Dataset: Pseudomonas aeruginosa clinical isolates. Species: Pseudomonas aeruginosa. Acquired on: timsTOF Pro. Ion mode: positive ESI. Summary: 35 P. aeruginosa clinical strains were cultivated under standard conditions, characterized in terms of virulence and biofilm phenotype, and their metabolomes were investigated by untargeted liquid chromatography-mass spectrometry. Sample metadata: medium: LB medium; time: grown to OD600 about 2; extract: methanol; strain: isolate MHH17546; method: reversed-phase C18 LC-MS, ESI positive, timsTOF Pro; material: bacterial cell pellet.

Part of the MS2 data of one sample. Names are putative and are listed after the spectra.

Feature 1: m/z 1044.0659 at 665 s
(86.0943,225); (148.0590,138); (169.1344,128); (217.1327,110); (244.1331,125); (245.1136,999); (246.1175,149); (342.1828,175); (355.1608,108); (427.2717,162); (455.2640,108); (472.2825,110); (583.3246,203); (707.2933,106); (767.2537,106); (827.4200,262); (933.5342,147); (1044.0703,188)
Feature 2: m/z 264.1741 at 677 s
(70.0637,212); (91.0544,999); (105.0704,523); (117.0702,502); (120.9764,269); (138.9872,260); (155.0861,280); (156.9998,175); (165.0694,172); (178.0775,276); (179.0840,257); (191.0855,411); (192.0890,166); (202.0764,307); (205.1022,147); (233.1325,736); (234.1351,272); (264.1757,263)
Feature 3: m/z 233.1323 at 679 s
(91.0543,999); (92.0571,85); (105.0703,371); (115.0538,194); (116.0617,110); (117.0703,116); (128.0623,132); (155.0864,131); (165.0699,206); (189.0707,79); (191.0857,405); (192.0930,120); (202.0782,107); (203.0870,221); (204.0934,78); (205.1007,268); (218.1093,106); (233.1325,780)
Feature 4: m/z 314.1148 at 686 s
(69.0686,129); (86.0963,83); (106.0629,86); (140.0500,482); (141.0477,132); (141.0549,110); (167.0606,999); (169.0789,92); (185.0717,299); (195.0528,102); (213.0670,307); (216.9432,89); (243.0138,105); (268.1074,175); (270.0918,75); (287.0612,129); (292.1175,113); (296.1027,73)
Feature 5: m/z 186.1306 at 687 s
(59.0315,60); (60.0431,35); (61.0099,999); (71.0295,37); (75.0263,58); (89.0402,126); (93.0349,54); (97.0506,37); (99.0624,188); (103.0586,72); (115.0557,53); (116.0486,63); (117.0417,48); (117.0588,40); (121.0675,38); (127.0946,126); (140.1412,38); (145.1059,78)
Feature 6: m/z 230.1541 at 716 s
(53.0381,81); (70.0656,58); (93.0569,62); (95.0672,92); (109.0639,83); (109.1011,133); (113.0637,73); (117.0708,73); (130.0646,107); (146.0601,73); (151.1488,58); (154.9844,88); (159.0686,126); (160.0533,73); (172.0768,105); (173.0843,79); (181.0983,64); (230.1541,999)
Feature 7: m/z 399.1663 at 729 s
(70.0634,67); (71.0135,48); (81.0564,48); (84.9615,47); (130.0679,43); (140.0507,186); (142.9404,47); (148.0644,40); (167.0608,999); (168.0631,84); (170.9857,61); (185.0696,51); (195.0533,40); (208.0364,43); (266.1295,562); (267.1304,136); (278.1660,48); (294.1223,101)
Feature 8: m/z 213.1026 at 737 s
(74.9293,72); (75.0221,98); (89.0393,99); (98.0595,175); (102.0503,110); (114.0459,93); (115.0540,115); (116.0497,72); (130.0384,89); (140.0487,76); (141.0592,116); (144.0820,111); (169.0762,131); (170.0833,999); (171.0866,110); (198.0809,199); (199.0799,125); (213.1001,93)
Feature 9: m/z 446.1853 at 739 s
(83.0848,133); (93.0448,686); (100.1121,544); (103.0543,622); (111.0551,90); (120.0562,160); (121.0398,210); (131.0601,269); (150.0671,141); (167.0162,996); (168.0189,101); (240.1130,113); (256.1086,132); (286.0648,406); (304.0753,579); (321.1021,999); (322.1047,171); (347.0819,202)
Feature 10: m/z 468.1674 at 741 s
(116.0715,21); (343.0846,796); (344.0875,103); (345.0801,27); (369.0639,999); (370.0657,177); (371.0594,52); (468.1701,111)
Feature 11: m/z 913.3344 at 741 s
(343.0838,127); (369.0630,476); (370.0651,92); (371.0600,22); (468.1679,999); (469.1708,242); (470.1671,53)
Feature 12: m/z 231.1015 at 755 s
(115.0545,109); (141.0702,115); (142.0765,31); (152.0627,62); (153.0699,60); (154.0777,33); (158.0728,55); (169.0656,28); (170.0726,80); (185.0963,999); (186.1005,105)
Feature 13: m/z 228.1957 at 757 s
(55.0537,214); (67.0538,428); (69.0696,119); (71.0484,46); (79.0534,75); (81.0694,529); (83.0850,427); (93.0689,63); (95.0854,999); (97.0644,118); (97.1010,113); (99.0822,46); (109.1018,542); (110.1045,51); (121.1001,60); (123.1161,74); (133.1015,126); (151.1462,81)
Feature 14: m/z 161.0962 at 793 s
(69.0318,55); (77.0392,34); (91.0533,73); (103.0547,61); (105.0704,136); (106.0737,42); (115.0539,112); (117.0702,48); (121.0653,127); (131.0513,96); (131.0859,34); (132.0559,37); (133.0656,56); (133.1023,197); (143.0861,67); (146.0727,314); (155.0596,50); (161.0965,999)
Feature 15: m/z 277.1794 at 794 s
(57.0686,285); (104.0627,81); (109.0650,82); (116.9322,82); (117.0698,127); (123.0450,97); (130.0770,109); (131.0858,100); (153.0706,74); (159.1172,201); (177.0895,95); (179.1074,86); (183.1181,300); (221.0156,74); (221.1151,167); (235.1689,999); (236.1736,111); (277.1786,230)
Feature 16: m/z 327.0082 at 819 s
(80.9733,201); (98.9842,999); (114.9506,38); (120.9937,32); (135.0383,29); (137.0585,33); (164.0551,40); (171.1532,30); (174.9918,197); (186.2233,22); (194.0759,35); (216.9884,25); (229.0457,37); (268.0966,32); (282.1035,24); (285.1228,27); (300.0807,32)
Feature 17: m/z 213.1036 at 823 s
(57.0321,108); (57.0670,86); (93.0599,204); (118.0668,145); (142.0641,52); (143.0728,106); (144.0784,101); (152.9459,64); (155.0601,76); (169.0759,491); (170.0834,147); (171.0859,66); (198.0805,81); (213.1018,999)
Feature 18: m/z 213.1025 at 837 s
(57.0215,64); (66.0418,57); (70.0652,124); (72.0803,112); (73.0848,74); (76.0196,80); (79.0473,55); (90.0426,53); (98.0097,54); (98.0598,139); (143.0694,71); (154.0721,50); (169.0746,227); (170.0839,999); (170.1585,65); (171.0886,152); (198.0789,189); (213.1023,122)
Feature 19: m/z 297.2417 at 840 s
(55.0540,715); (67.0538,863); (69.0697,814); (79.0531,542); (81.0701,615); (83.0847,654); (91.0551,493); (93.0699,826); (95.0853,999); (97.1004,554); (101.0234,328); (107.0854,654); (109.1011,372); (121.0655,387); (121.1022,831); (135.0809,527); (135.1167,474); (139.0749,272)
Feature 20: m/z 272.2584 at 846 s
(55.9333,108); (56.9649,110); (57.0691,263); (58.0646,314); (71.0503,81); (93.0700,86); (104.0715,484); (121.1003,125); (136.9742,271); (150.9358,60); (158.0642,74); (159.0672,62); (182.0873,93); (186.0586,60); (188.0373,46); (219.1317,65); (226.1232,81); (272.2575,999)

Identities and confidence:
1 (1044.0659): No confident match or formula.
2 (264.1741): Composition C19H22N+; not identified further. Likely class: Dibenzocycloheptenes.
Annotated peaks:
- 264.1757 = precursor
- 233.1325 = C18H17+ (loss of CH5N)
- 205.1022 = C16H13+ (loss of C3H9N)
- 191.0855 = C15H11+ (loss of C4H11N)
- 178.0775 = C14H10+•
- 165.0694 = C13H9+ (loss of C6H13N)
- 155.0861 = C12H11+ (loss of C7H11N)
- 117.0702 = C9H9+ (loss of C10H13N)
- 105.0704 = C8H9+ (loss of C11H13N)
- 91.0544 = C7H7+ (loss of C12H15N)
3 (233.1323): Composition C18H17+; not identified further. Estimated probability 1.00.
Annotated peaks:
- 233.1325 = precursor
- 218.1093 = C17H14+•
- 205.1007 = C16H13+ (loss of C2H4)
- 192.0930 = C15H12+•
- 191.0857 = C15H11+ (loss of C3H6)
- 189.0707 = C15H9+ (loss of C3H8)
- 165.0699 = C13H9+ (loss of C5H8)
- 155.0864 = C12H11+ (loss of C6H6)
- 128.0623 = C10H8+•
- 117.0703 = C9H9+ (loss of C9H8)
- 116.0617 = C9H8+•
- 115.0538 = C9H7+ (loss of C9H10)
- 105.0703 = C8H9+ (loss of C10H8)
- 91.0543 = C7H7+ (loss of C11H10)
4 (314.1148): Ion C16H16N3O4+, likely [M+H]+ of C16H15N3O4; structure open.
Candidates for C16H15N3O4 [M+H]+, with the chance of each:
- CC(O)C(NC(=O)c1cc2c(cn1)[nH]c1ccccc12)C(=O)O, p=0.52
- none of these, p=0.48
Annotated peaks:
- 296.1027 = C16H14N3O3+ (loss of H2O)
- 268.1074 = C15H14N3O2+ (loss of CH2O2)
- 195.0528 = C9H9NO4+•
- 185.0717 = C11H9N2O+ (loss of C5H7NO3)
- 167.0606 = C11H7N2+ (loss of C5H9NO4)
- 140.0500 = C10H6N+ (loss of C6H10N2O4)
5 (186.1306): Not annotated.
6 (230.1541): Composition C15H20NO+; not identified further.
Candidates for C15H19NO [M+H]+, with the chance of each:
- 2-(2,3-dimethylbutyl)quinoline-4-one, CC(C)C(C)Cc1cc(=O)c2ccccc2[nH]1, p=0.06
- 2-hexyl-1H-quinolin-4-one, CCCCCCc1cc(=O)c2ccccc2[nH]1 (in silico), p=0.06
- none of these, p=0.88
Annotated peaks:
- 230.1541 = precursor
- 173.0843 = C11H11NO+•
- 159.0686 = C10H9NO+•
- 146.0601 = C9H8NO+ (loss of C6H12)
- 130.0646 = C9H8N+ (loss of C6H12O)
- 117.0708 = C9H9+ (loss of C6H11NO)
- 109.1011 = C8H13+ (loss of C7H7NO)
- 109.0639 = C7H9O+ (loss of C8H11N)
- 93.0569 = C6H7N+•
- 70.0656 = C4H8N+ (loss of C11H12O)
- 53.0381 = C4H5+ (loss of C11H15NO)
7 (399.1663): Ion C20H23N4O5+, likely [M+H]+ of C20H22N4O5; structure open.
Candidates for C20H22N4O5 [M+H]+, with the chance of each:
- CC(C)C(NC(=O)c1cc2c(cn1)[nH]c1ccccc12)C(=O)NC(CO)C(=O)O (in silico), p=0.21
- none of these, p=0.79
Annotated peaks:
- 294.1223 = C14H18N2O5+•
- 278.1660 = C18H20N3+ (loss of C2H3NO5)
- 266.1295 = C16H16N3O+ (loss of C4H7NO4)
- 167.0608 = C11H7N2+
- 71.0135 = C3H3O2+
8 (213.1026): Ion C13H13N2O+, likely [M+H]+ of C13H12N2O; structure open. Estimated probability 0.91.
Candidates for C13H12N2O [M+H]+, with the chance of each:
- Harmine, COc1ccc2c(c1)[nH]c1c(C)nccc12, p=0.26
- 6-Methoxyharman, COc1ccc2[nH]c3c(C)nccc3c2c1, p=0.09
- none of these, p=0.65
Annotated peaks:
- 213.1001 = precursor
- 170.0833 = C11H10N2+•
- 169.0762 = C11H9N2+ (loss of C2H4O)
- 140.0487 = C10H6N+ (loss of C3H7NO)
- 116.0497 = C8H6N+ (loss of C5H7NO)
- 115.0540 = C9H7+ (loss of C4H6N2O)
- 98.0595 = C5H8NO+ (loss of C8H5N)
- 89.0393 = C7H5+ (loss of C6H8N2O)
9 (446.1853): Ion C21H28N5O4S+, likely [M+H]+ of C21H27N5O4S; structure open. Likely class: Benzene and substituted derivatives. Estimated probability 1.00.
Annotated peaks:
- 347.0819 = C15H15N4O4S+ (loss of C6H13N)
- 321.1021 = C14H17N4O3S+ (loss of C7H11NO)
- 304.0753 = C14H14N3O3S+ (loss of C7H14N2O)
- 286.0648 = C14H12N3O2S+ (loss of C7H16N2O2)
- 256.1086 = C14H14N3O2+ (loss of C7H14N2O2S)
- 167.0162 = C8H7O2S+
- 150.0671 = C7H8N3O+
- 131.0601 = C8H7N2+
- 121.0398 = C6H5N2O+
- 120.0562 = C6H6N3+
- 111.0551 = C5H7N2O+
- 103.0543 = C8H7+
- 100.1121 = C6H14N+
- 93.0448 = C5H5N2+
- 83.0848 = C6H11+
10 (468.1674): Composition C21H27N5NaO4S+; not identified further. Likely class: Benzene and substituted derivatives. Estimated probability 0.92.
Annotated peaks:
- 468.1701 = precursor
- 369.0639 = C15H14N4NaO4S+ (loss of C6H13N)
11 (913.3344): Unknown.
12 (231.1015): Ion C14H15O3+, likely [M+H]+ of C14H14O3; structure open. Likely class: Naphthalenes. Estimated probability 1.00.
Annotated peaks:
- 185.0963 = C13H13O+ (loss of CH2O2)
- 153.0699 = C12H9+ (loss of C2H6O3)
- 141.0702 = C11H9+ (loss of C3H6O3)
- 115.0545 = C9H7+ (loss of C5H8O3)
13 (228.1957): Composition C13H26NO2+; not identified further. Estimated probability 1.00.
Annotated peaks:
- 133.1015 = C10H13+ (loss of C3H13NO2)
- 123.1161 = C9H15+ (loss of C4H11NO2)
- 109.1018 = C8H13+ (loss of C5H13NO2)
- 97.1010 = C7H13+ (loss of C6H13NO2)
- 97.0644 = C6H9O+ (loss of C7H17NO)
- 95.0854 = C7H11+ (loss of C6H15NO2)
- 93.0689 = C7H9+ (loss of C6H17NO2)
- 83.0850 = C6H11+ (loss of C7H15NO2)
- 81.0694 = C6H9+ (loss of C7H17NO2)
- 79.0534 = C6H7+ (loss of C7H19NO2)
- 71.0484 = C4H7O+ (loss of C9H19NO)
- 69.0696 = C5H9+ (loss of C8H17NO2)
- 67.0538 = C5H7+ (loss of C8H19NO2)
- 55.0537 = C4H7+ (loss of C9H19NO2)
14 (161.0962): Composition C11H13O+; not identified further.
Candidates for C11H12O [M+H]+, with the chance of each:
- Retusoquinone, C=C(C)C=C1C=CC(=O)C(C)=C1, p=0.14
- 1,3-diethenyl-2-methoxybenzene, C=Cc1cccc(C=C)c1OC, p=0.08
- 2,6-dimethyl-2H-chromene, Cc1ccc2c(c1)C=CC(C)O2, p=0.03
- none of these, p=0.75
Annotated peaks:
- 161.0965 = precursor
- 146.0727 = C10H10O+•
- 143.0861 = C11H11+ (loss of H2O)
- 133.0656 = C9H9O+ (loss of C2H4)
- 131.0859 = C10H11+ (loss of CH2O)
- 121.0653 = C8H9O+ (loss of C3H4)
- 117.0702 = C9H9+ (loss of C2H4O)
- 115.0539 = C9H7+ (loss of C2H6O)
- 105.0704 = C8H9+ (loss of C3H4O)
- 103.0547 = C8H7+ (loss of C3H6O)
- 91.0533 = C7H7+ (loss of C4H6O)
- 77.0392 = C6H5+ (loss of C5H8O)
15 (277.1794): Composition C17H25O3+; not identified further. Estimated probability 0.93.
Annotated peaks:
- 277.1786 = precursor
- 235.1689 = C15H23O2+ (loss of C2H2O)
- 179.1074 = C11H15O2+ (loss of C6H10O)
- 159.1172 = C12H15+ (loss of C5H10O3)
- 131.0858 = C10H11+ (loss of C7H14O3)
- 130.0770 = C10H10+•
- 123.0450 = C7H7O2+ (loss of C10H18O)
- 117.0698 = C9H9+ (loss of C8H16O3)
- 109.0650 = C7H9O+ (loss of C10H16O2)
16 (327.0082): Composition C9H19Cl3O4P+; not identified further. Likely class: Organic phosphoric acids and derivatives.
Candidates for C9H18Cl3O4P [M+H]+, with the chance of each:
- Tris(1-chloro-2-propyl)phosphate, CC(CCl)OP(=O)(OC(C)CCl)OC(C)CCl, p=0.36
- Tris(2-chloropropyl) phosphate, CC(Cl)COP(=O)(OCC(C)Cl)OCC(C)Cl, p=0.14
- bis(1-chloropropan-2-yl) 2-chloropropyl phosphate, CC(Cl)COP(=O)(OC(C)CCl)OC(C)CCl, p=0.04
- none of these, p=0.46
17 (213.1036): Unknown.
18 (213.1025): Ion C13H13N2O+, likely [M+H]+ of C13H12N2O; structure open. Estimated probability 0.98.
Candidates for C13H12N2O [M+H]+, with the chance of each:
- Harmine, COc1ccc2c(c1)[nH]c1c(C)nccc12, p=0.26
- 6-Methoxyharman, COc1ccc2[nH]c3c(C)nccc3c2c1, p=0.10
- none of these, p=0.64
Annotated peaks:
- 213.1023 = precursor
- 198.0789 = C12H10N2O+•
- 170.0839 = C11H10N2+•
- 98.0598 = C5H8NO+ (loss of C8H5N)
- 70.0652 = C4H8N+ (loss of C9H5NO)
19 (297.2417): Composition C18H33O3+; not identified further. Estimated probability 0.92.
Annotated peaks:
- 139.0749 = C8H11O2+ (loss of C10H22O)
- 135.1167 = C10H15+ (loss of C8H18O3)
- 135.0809 = C9H11O+ (loss of C9H22O2)
- 121.1022 = C9H13+ (loss of C9H20O3)
- 121.0655 = C8H9O+ (loss of C10H24O2)
- 109.1011 = C8H13+ (loss of C10H20O3)
- 107.0854 = C8H11+ (loss of C10H22O3)
- 101.0234 = C4H5O3+ (loss of C14H28)
- 97.1004 = C7H13+
- 95.0853 = C7H11+
- 93.0699 = C7H9+
- 91.0551 = C7H7+
- 83.0847 = C6H11+
- 81.0701 = C6H9+
- 69.0697 = C5H9+
- 67.0538 = C5H7+
- 55.0540 = C4H7+
20 (272.2584): Ion C16H34NO2+, likely [M+H]+ of C16H33NO2; structure open. Likely class: Carboxylic acids and derivatives. Estimated probability 0.90.
Candidates, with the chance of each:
- 2-(Dodecyldimethylammonio)acetate, CCCCCCCCCCCC[N+](C)(C)CC(=O)[O-] as [M+H]+, p=0.36
- Dodecyl methacrylate, C=C(C)C(=O)OCCCCCCCCCCCC as [M+NH4]+, p=0.08
- dodecyl 2-(dimethylamino)acetate, CCCCCCCCCCCCOC(=O)CN(C)C as [M+H]+, p=0.06
- none of these, p=0.50
Annotated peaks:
- 272.2575 = precursor
- 121.1003 = C9H13+ (loss of C7H21NO2)
- 104.0715 = C4H10NO2+ (loss of C12H24)
- 93.0700 = C7H9+ (loss of C9H25NO2)
- 58.0646 = C3H8N+
- 57.0691 = C4H9+
